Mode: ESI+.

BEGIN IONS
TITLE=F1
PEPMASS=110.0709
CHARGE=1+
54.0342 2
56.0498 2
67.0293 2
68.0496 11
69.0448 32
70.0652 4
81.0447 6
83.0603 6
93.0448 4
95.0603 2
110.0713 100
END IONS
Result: Ion formula C5H8N3+; adduct and structure open. tR 529 s.

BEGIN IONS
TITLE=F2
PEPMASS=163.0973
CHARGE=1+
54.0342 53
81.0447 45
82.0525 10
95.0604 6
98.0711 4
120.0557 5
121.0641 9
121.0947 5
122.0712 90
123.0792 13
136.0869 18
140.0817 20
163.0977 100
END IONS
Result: Ion formula C8H11N4+; adduct and structure open. tR 517 s.

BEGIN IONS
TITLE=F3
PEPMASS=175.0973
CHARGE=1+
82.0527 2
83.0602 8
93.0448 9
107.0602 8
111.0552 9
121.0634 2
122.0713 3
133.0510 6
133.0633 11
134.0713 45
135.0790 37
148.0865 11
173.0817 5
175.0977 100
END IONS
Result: Ion formula C9H11N4+; adduct and structure open. tR 516 s.

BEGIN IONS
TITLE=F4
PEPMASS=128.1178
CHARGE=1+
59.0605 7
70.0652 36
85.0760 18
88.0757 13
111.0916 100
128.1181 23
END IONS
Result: Ion formula C6H14N3+; adduct and structure open. tR 519 s.
Possible structures for C6H13N3 [M+H]+ (probability): (2-methyl-1,4,5,6-tetrahydropyrimidin-6-yl)methanamine, CC1=NCCC(CN)N1: 0.12; 3-(3-aminopropylamino)propanenitrile, N#CCCNCCCN: 0.06; not listed: 0.82

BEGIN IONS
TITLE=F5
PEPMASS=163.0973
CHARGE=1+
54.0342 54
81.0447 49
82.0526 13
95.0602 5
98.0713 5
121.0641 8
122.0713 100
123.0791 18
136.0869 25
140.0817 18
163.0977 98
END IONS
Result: Ion formula C8H11N4+; adduct and structure open. tR 528 s.

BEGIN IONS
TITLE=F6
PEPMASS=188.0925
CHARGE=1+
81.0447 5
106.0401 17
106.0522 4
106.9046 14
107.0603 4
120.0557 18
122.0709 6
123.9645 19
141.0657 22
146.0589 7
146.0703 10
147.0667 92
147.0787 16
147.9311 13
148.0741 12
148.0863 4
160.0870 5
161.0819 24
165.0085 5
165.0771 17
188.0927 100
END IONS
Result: Ion formula C9H10N5+; adduct and structure open. tR 533 s.

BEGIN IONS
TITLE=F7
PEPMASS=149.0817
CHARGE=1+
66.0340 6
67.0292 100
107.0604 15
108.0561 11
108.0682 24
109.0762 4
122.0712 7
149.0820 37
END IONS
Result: Ion formula C7H9N4+; adduct and structure open. tR 525 s.

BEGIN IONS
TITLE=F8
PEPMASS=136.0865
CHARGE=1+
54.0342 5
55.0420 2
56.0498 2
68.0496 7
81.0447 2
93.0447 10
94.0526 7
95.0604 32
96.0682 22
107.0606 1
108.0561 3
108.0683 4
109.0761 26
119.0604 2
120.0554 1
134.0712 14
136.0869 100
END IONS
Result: Ion formula C7H10N3+; adduct and structure open. tR 533 s.

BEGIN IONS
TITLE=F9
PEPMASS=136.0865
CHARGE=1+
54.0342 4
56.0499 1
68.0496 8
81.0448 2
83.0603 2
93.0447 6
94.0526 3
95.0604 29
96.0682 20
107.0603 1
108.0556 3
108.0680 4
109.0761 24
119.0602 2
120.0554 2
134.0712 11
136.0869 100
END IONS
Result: Ion formula C7H10N3+; adduct and structure open. tR 527 s.

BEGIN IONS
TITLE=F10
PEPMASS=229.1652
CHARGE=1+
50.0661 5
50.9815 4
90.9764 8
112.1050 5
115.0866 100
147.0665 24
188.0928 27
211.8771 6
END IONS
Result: Ion formula C10H21N4O2+; adduct and structure open. tR 529 s.

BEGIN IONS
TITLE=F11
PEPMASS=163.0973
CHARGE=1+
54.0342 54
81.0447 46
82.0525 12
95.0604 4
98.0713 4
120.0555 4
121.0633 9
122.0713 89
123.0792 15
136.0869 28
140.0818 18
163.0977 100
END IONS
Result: Ion formula C8H11N4+; adduct and structure open. tR 534 s.

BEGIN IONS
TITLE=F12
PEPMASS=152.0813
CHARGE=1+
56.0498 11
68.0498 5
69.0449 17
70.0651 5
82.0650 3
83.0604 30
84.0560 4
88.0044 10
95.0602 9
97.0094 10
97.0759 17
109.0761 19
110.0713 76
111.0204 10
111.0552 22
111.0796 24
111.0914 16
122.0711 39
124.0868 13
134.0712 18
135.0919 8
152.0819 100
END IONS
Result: Ion formula C7H10N3O+; adduct and structure open. tR 533 s.

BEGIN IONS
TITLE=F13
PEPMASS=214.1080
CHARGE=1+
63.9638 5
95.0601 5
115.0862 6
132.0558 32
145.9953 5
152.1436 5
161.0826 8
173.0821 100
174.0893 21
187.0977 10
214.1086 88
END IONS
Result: Ion formula C11H12N5+; adduct and structure open. tR 527 s.

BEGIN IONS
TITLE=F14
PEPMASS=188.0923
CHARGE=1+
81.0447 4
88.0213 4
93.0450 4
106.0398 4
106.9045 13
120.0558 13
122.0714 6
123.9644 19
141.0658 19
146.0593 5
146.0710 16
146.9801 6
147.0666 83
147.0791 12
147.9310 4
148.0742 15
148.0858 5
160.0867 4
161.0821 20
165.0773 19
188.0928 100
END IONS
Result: Ion formula C9H10N5+; adduct and structure open. tR 518 s.

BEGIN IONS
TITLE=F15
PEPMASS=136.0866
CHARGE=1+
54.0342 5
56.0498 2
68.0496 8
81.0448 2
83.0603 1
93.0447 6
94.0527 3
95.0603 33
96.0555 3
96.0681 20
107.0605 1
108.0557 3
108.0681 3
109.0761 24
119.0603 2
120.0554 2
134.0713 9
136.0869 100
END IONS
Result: Ion formula C7H10N3+; adduct and structure open. tR 522 s.

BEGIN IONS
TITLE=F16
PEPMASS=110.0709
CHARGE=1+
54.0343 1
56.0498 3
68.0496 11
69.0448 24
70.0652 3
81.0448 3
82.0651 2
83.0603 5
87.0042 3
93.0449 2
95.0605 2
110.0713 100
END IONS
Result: Ion formula C5H8N3+; adduct and structure open. tR 517 s.

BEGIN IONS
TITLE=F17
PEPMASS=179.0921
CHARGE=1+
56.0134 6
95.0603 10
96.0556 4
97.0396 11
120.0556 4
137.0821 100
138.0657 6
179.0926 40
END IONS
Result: Ion formula probably C8H11N4O+. tR 519 s.

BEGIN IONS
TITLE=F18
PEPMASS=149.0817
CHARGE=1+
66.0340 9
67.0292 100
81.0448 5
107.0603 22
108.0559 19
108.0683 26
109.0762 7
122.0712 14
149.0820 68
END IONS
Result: Ion formula C7H9N4+; adduct and structure open. tR 519 s.

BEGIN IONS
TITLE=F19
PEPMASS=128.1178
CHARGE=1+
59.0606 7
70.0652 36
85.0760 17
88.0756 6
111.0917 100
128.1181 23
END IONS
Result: Ion formula C6H14N3+; adduct and structure open. tR 525 s.
Possible structures for C6H13N3 [M+H]+ (probability): 2-(2-methyl-4,5-dihydroimidazol-1-yl)ethanamine, CC1=NCCN1CCN: 0.10; not listed: 0.90

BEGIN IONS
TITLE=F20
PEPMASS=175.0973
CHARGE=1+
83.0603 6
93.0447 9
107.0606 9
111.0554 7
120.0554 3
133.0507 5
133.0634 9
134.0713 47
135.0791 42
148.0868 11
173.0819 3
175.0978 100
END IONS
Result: Ion formula C9H11N4+; adduct and structure open. tR 528 s.

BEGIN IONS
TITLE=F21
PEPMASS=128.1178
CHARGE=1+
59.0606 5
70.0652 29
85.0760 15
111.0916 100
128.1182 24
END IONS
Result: Ion formula C6H14N3+; adduct and structure open. tR 532 s.
Possible structures for C6H13N3 [M+H]+ (probability): (2-methyl-1,4,5,6-tetrahydropyrimidin-6-yl)methanamine, CC1=NCCC(CN)N1: 0.12; 3-(3-aminopropylamino)propanenitrile, N#CCCNCCCN: 0.06; not listed: 0.82

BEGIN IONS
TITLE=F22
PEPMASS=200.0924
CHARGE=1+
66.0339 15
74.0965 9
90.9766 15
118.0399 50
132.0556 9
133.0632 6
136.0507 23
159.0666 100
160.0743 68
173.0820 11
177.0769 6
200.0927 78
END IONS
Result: Ion formula C10H10N5+; adduct and structure open. tR 528 s.

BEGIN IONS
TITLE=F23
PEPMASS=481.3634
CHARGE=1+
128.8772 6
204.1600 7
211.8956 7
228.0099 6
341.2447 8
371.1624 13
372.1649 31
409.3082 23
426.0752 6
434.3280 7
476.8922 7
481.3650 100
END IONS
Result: Unassigned. tR 530 s.

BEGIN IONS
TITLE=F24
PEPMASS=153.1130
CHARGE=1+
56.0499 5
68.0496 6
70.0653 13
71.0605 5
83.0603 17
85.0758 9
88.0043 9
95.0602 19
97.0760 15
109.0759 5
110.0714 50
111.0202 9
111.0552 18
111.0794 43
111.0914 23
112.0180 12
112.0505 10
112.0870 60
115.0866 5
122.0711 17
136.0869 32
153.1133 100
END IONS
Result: Ion formula C7H13N4+; adduct and structure open. tR 527 s.

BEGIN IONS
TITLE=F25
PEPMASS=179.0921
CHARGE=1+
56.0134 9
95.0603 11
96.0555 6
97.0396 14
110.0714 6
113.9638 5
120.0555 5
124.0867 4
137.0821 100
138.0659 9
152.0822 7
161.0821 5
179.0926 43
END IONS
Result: Ion formula probably C8H11N4O+. tR 525 s.

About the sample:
Organism or sample type: Gorilla gorilla
Mass spectrometer: Q Exactive
Run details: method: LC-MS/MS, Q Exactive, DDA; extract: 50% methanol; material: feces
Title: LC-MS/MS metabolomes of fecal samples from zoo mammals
Keywords: Feces
